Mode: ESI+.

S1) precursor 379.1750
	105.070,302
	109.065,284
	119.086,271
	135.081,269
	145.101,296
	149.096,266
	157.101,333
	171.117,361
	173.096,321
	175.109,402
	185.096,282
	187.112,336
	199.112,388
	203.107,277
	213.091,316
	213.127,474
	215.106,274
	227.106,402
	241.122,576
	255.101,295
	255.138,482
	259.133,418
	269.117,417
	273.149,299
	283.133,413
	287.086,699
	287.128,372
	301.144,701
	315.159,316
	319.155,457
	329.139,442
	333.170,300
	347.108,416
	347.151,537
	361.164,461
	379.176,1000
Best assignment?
Ion C20H27O7+, likely [M+H]+ of C20H26O7; structure open. Elutes at 428 s.
Assigned peaks: 105.070 = C8H9+; 109.065 = C7H9O+; 119.086 = C9H11+; 135.081 = C9H11O+; 145.101 = C11H13+; 149.096 = C10H13O+; 157.101 = C12H13+; 171.117 = C13H15+; 173.096 = C12H13O+; 185.096 = C13H13O+; 187.112 = C13H15O+; 199.112 = C14H15O+; 203.107 = C13H15O2+; 213.091 = C14H13O2+; 213.127 = C15H17O+; 227.106 = C15H15O2+; 241.122 = C16H17O2+; 255.138 = C17H19O2+; 259.133 = C16H19O3+; 269.117 = C17H17O3+; 273.149 = C17H21O3+; 283.133 = C18H19O3+; 287.128 = C17H19O4+; 301.144 = C18H21O4+; 315.159 = C19H23O4+; 319.155 = C18H23O5+; 329.139 = C19H21O5+; 333.170 = C19H25O5+; 347.151 = C19H23O6+; 361.164 = C20H25O6+; 379.176 = C20H27O7+ (precursor)

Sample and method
Source given for the study: environmental samples
MS platform: Q Exactive
Study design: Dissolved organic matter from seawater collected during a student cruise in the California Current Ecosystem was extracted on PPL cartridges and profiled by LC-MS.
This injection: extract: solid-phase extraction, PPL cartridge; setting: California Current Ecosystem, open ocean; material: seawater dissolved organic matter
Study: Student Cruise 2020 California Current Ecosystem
